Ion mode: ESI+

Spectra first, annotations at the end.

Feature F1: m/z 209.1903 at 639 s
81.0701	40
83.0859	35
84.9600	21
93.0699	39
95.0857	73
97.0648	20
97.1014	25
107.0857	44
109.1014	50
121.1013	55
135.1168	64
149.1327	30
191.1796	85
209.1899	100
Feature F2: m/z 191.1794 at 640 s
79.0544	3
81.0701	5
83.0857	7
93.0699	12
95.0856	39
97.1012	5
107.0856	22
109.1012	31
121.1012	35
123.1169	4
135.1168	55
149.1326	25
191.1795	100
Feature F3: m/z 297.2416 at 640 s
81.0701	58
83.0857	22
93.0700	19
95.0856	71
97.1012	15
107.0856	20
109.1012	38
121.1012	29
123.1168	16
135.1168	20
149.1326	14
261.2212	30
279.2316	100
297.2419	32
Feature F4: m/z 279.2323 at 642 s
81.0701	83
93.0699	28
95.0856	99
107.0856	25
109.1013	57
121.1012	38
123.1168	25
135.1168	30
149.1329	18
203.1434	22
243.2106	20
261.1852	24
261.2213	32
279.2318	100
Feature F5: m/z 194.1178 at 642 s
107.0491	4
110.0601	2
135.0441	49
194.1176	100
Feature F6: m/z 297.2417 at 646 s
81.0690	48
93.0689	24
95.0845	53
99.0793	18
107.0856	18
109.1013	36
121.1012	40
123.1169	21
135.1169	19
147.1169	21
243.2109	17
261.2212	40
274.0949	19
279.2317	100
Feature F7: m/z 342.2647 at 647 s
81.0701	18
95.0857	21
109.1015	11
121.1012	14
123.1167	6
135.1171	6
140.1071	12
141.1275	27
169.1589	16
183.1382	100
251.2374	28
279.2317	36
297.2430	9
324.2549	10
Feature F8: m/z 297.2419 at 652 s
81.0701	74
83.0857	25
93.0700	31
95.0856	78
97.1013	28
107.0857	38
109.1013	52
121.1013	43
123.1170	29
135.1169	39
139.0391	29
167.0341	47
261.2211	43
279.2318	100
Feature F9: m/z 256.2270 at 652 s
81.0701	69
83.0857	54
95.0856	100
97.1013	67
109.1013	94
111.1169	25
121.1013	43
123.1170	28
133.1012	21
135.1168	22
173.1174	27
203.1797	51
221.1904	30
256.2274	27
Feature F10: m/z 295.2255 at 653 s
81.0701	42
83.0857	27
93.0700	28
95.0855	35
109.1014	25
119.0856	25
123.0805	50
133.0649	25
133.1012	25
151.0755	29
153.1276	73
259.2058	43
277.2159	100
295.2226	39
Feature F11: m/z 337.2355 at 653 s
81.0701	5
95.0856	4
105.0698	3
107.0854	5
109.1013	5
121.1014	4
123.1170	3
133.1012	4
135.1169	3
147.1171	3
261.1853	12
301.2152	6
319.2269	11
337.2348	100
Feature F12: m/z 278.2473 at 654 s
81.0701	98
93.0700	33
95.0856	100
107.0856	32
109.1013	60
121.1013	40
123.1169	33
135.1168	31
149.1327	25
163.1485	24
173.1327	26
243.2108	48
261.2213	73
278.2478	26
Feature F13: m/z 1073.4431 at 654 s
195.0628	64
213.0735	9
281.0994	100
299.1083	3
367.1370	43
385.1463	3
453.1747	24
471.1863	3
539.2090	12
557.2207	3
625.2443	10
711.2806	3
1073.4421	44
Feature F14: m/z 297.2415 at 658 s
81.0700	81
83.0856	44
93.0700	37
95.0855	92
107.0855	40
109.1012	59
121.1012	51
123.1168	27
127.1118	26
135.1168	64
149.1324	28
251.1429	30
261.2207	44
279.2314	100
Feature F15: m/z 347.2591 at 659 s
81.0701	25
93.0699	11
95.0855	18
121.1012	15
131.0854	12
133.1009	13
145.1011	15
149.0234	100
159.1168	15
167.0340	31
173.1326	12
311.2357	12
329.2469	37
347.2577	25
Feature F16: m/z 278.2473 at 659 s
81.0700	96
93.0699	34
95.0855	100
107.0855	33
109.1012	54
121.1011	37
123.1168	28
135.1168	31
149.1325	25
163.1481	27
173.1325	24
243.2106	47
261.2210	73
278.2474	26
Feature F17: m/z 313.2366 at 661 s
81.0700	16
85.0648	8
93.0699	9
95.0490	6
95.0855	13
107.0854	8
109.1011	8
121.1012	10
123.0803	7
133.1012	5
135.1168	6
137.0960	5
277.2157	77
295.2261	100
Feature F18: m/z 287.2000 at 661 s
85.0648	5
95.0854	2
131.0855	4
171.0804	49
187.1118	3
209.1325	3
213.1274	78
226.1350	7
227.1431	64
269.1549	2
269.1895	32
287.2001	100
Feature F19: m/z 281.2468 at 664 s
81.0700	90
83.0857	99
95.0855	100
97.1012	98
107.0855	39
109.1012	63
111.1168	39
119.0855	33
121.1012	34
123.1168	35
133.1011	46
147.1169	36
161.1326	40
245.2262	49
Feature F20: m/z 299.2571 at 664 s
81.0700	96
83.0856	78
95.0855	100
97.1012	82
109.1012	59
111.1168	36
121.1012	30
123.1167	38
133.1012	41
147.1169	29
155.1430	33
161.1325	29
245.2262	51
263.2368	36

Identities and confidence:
F1 (209.1903): Ion formula C14H25O+; adduct and structure open. Confidence 1.00.
Fragment ions: 209.1899 precursor; 191.1796 C14H23+ (H2O lost); 149.1327 C11H17+ (C3H8O lost); 135.1168 C10H15+ (C4H10O lost); 121.1013 C9H13+ (C5H12O lost); 109.1014 C8H13+; 107.0857 C8H11+; 97.1014 C7H13+; 97.0648 C6H9O+; 95.0857 C7H11+; 93.0699 C7H9+; 83.0859 C6H11+; 81.0701 C6H9+
F2 (191.1794): Ion formula C14H23+; adduct and structure open. Confidence 1.00.
Fragment ions: 191.1795 precursor; 149.1326 C11H17+ (C3H6 lost); 135.1168 C10H15+ (C4H8 lost); 123.1169 C9H15+ (C5H8 lost); 121.1012 C9H13+ (C5H10 lost); 109.1012 C8H13+ (C6H10 lost); 107.0856 C8H11+ (C6H12 lost); 97.1012 C7H13+ (C7H10 lost); 95.0856 C7H11+ (C7H12 lost); 93.0699 C7H9+ (C7H14 lost); 83.0857 C6H11+; 81.0701 C6H9+; 79.0544 C6H7+
F3 (297.2416): Ion formula C18H33O3+; adduct and structure open. Confidence 1.00.
Fragment ions: 297.2419 precursor; 279.2316 C18H31O2+ (H2O lost); 261.2212 C18H29O+ (2 H2O lost); 149.1326 C11H17+; 135.1168 C10H15+; 123.1168 C9H15+; 121.1012 C9H13+; 109.1012 C8H13+; 107.0856 C8H11+; 97.1012 C7H13+; 95.0856 C7H11+; 93.0700 C7H9+; 83.0857 C6H11+; 81.0701 C6H9+
F4 (279.2323): Ion formula C18H31O2+; adduct and structure open. Likely class: Fatty Acyls.
Fragment ions: 279.2318 precursor; 261.2213 C18H29O+ (H2O lost); 243.2106 C18H27+ (2 H2O lost); 149.1329 C11H17+; 135.1168 C10H15+; 123.1168 C9H15+; 121.1012 C9H13+; 109.1013 C8H13+; 107.0856 C8H11+; 95.0856 C7H11+; 93.0699 C7H9+; 81.0701 C6H9+
F5 (194.1178): Ion formula C11H16NO2+; adduct and structure open.
Fragment ions: 194.1176 precursor; 135.0441 C8H7O2+ (C3H9N lost); 110.0601 C6H8NO+ (C5H8O lost); 107.0491 C7H7O+ (C4H9NO lost)
F6 (297.2417): Ion formula C18H33O3+; adduct and structure open. Confidence 1.00.
Fragment ions: 279.2317 C18H31O2+ (H2O lost); 261.2212 C18H29O+ (2 H2O lost); 243.2109 C18H27+ (3 H2O lost); 147.1169 C11H15+; 135.1169 C10H15+; 123.1169 C9H15+; 121.1012 C9H13+; 109.1013 C8H13+; 107.0856 C8H11+; 81.0690 C6H9+
F7 (342.2647): Ion formula C19H36NO4+; adduct and structure open.
Fragment ions: 324.2549 C19H34NO3+ (H2O lost); 297.2430 C18H33O3+ (CH3NO lost); 279.2317 C18H31O2+ (CH5NO2 lost); 251.2374 C17H31O+ (C2H5NO3 lost); 183.1382 C11H19O2+; 169.1589 C11H21O+; 141.1275 C9H17O+; 140.1071 C8H14NO+; 135.1171 C10H15+; 123.1167 C9H15+; 121.1012 C9H13+; 109.1015 C8H13+; 95.0857 C7H11+; 81.0701 C6H9+
F8 (297.2419): Ion formula C18H33O3+; adduct and structure open. Confidence 1.00.
Fragment ions: 279.2318 C18H31O2+ (H2O lost); 261.2211 C18H29O+ (2 H2O lost); 135.1169 C10H15+; 123.1170 C9H15+; 121.1013 C9H13+; 109.1013 C8H13+; 107.0857 C8H11+; 97.1013 C7H13+; 95.0856 C7H11+; 93.0700 C7H9+; 83.0857 C6H11+; 81.0701 C6H9+
F9 (256.2270): Ion formula C15H30NO2+; adduct and structure open. Confidence 0.99.
Fragment ions: 256.2274 precursor; 221.1904 C15H25O+ (H2O + NH3 lost); 203.1797 C15H23+ (2 H2O + NH3 lost); 135.1168 C10H15+; 133.1012 C10H13+; 123.1170 C9H15+; 121.1013 C9H13+; 111.1169 C8H15+; 109.1013 C8H13+; 97.1013 C7H13+; 95.0856 C7H11+; 83.0857 C6H11+; 81.0701 C6H9+
F10 (295.2255): Ion formula C18H31O3+; adduct and structure open.
Fragment ions: 277.2159 C18H29O2+ (H2O lost); 259.2058 C18H27O+ (2 H2O lost); 153.1276 C10H17O+; 151.0755 C9H11O2+; 133.1012 C10H13+; 133.0649 C9H9O+; 123.0805 C8H11O+; 119.0856 C9H11+; 109.1014 C8H13+; 95.0855 C7H11+; 93.0700 C7H9+; 83.0857 C6H11+; 81.0701 C6H9+
F11 (337.2355): No annotation.
F12 (278.2473): Ion formula C18H32NO+; adduct and structure open. Confidence 0.96.
Fragment ions: 278.2478 precursor; 261.2213 C18H29O+ (NH3 lost); 243.2108 C18H27+ (H2O + NH3 lost); 163.1485 C12H19+; 149.1327 C11H17+; 135.1168 C10H15+; 123.1169 C9H15+; 121.1013 C9H13+; 109.1013 C8H13+; 107.0856 C8H11+; 95.0856 C7H11+; 93.0700 C7H9+; 81.0701 C6H9+
F13 (1073.4431): Likely formula C48H74O25 ([M+Na]+, ion C48H74NaO25+). Likely class: Carboxylic acids and derivatives.
Candidates for C48H74O25 [M+Na]+, with the chance of each: CC(O)CC(=O)OC(C)CC(=O)OC(C)CC(=O)OC(C)CC(=O)OC(C)CC(=O)OC(C)CC(=O)OC(C)CC(=O)OC(C)CC(=O)OC(C)CC(=O)OC(C)CC(=O)OC(C)CC(=O)OC(C)CC(=O)O (in silico), p=0.22; other, p=0.78
Fragment ions: 1073.4421 precursor; 625.2443 C28H42NaO14+; 281.0994 C12H18NaO6+; 213.0735 C8H14NaO5+; 195.0628 C8H12NaO4+
F14 (297.2415): Ion formula C18H33O3+; adduct and structure open. Confidence 1.00.
Fragment ions: 279.2314 C18H31O2+ (H2O lost); 261.2207 C18H29O+ (2 H2O lost); 149.1324 C11H17+; 135.1168 C10H15+; 127.1118 C8H15O+; 123.1168 C9H15+; 121.1012 C9H13+; 109.1012 C8H13+; 107.0855 C8H11+; 95.0855 C7H11+; 93.0700 C7H9+; 83.0856 C6H11+; 81.0700 C6H9+
F15 (347.2591): Ion formula C22H35O3+; adduct and structure open.
Fragment ions: 347.2577 precursor; 329.2469 C22H33O2+ (H2O lost); 311.2357 C22H31O+ (2 H2O lost); 173.1326 C13H17+; 159.1168 C12H15+; 149.0234 C8H5O3+; 145.1011 C11H13+; 133.1009 C10H13+; 131.0854 C10H11+; 121.1012 C9H13+; 95.0855 C7H11+; 93.0699 C7H9+; 81.0701 C6H9+
F16 (278.2473): Ion formula C18H32NO+; adduct and structure open. Confidence 0.96.
Fragment ions: 278.2474 precursor; 261.2210 C18H29O+ (NH3 lost); 243.2106 C18H27+ (H2O + NH3 lost); 163.1481 C12H19+; 149.1325 C11H17+; 135.1168 C10H15+; 123.1168 C9H15+; 121.1011 C9H13+; 109.1012 C8H13+; 107.0855 C8H11+; 95.0855 C7H11+; 93.0699 C7H9+; 81.0700 C6H9+
F17 (313.2366): Likely formula C18H32O4 ([M+H]+, ion C18H33O4+).
Fragment ions: 295.2261 C18H31O3+ (H2O lost); 277.2157 C18H29O2+ (2 H2O lost); 137.0960 C9H13O+; 135.1168 C10H15+; 133.1012 C10H13+; 123.0803 C8H11O+; 121.1012 C9H13+; 109.1011 C8H13+; 107.0854 C8H11+; 95.0855 C7H11+; 95.0490 C6H7O+; 93.0699 C7H9+; 85.0648 C5H9O+; 81.0700 C6H9+
F18 (287.2000): Ion formula C19H27O2+; adduct and structure open. Likely class: Prenol lipids. Confidence 1.00.
Fragment ions: 287.2001 precursor; 269.1895 C19H25O+ (H2O lost); 227.1431 C16H19O+ (C3H8O lost); 213.1274 C15H17O+ (C4H10O lost); 209.1325 C16H17+ (C3H10O2 lost); 187.1118 C13H15O+; 171.0804 C12H11O+; 131.0855 C10H11+; 85.0648 C5H9O+
F19 (281.2468): Ion formula C18H33O2+; adduct and structure open. Likely class: Fatty Acyls.
Fragment ions: 245.2262 C18H29+ (2 H2O lost); 147.1169 C11H15+; 133.1011 C10H13+; 123.1168 C9H15+; 121.1012 C9H13+; 119.0855 C9H11+; 111.1168 C8H15+; 109.1012 C8H13+; 107.0855 C8H11+; 97.1012 C7H13+; 95.0855 C7H11+; 83.0857 C6H11+; 81.0700 C6H9+
F20 (299.2571): Level 3: related to FA 18:2, with +H2O (+18.0106 Da). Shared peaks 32, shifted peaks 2. Ion formula C18H35O3+. Probably water added: a hydrated form, or a less dehydrated ion of the same compound; the site is not known. The link is tentative.
Fragment ions: 263.2368 C18H31O+ (2 H2O lost); 245.2262 C18H29+ (3 H2O lost); 161.1325 C12H17+; 155.1430 C10H19O+; 147.1169 C11H15+; 133.1012 C10H13+; 123.1167 C9H15+; 121.1012 C9H13+; 111.1168 C8H15+; 109.1012 C8H13+; 97.1012 C7H13+; 95.0855 C7H11+; 83.0856 C6H11+; 81.0700 C6H9+
